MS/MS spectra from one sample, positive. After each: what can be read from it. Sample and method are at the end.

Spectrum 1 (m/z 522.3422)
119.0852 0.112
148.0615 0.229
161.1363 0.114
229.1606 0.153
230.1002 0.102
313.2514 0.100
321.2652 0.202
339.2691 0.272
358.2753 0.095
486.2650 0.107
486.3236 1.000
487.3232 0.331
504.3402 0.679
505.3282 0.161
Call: Composition C29H48NO7+; not identified further. Class: Steroids and steroid derivatives. Confidence 0.92. It comes off at 275 s.
Annotated peaks: 486.3236 C29H44NO5+ (2 H2O lost) | 358.2753 C23H36NO2+ | 339.2691 C24H35O+ | 321.2652 C17H37O5+ | 313.2514 C22H33O+ | 148.0615 C5H10NO4+ | 119.0852 C9H11+

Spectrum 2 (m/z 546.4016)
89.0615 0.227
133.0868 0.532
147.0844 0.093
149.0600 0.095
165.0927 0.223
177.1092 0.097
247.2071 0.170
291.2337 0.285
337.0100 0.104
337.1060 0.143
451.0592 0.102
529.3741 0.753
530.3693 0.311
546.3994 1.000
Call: Composition C29H56NO8+; not identified further. Confidence 0.95. It comes off at 380 s.
Annotated peaks: 546.3994 C29H56NO8+ (precursor) | 530.3693 C28H52NO8+ (CH4 lost) | 529.3741 C29H53O8+ (NH3 lost) | 291.2337 C19H31O2+ | 247.2071 C17H27O+ | 149.0600 C9H9O2+

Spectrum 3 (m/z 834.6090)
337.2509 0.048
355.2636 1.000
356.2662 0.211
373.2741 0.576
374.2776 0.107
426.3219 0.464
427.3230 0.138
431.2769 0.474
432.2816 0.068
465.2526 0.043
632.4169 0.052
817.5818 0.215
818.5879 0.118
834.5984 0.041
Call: Composition C48H84NO10+; not identified further. Class: Steroids and steroid derivatives. Confidence 0.97. It comes off at 272 s.
Annotated peaks: 818.5879 C48H82O10+• | 817.5818 C48H81O10+ (NH3 lost) | 632.4169 C36H58NO8+ | 426.3219 C24H44NO5+ | 373.2741 C24H37O3+ | 355.2636 C24H35O2+ | 337.2509 C24H33O+

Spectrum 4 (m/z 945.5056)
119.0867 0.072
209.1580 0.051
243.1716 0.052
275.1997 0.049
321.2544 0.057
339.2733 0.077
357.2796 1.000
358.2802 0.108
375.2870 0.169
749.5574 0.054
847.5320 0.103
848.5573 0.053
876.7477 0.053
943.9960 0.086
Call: Composition C48H81O14S2+; not identified further. Confidence 0.91. It comes off at 269 s.
Annotated peaks: 357.2796 C24H37O2+ | 339.2733 C21H39OS+ | 275.1997 C18H27O2+ | 119.0867 C9H11+

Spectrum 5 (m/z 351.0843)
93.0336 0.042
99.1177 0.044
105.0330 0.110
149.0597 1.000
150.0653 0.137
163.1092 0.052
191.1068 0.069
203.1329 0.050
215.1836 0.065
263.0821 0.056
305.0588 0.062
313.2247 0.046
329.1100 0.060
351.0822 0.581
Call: Likely formula C18H16O6 ([M+Na]+, ion C18H16NaO6+). Class: Benzene and substituted derivatives. Confidence 0.92. It comes off at 320 s.
Annotated peaks: 351.0822 C18H16NaO6+ (precursor) | 149.0597 C9H9O2+ | 105.0330 C7H5O+ | 93.0336 C6H5O+

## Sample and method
Organism: Homo sapiens
Instrument: maXis
Preparation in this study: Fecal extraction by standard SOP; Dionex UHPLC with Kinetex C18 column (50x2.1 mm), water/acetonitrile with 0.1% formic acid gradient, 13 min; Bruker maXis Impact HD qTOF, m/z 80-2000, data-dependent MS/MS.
Sample: material: feces
Project: Danone fermentation study
Accession: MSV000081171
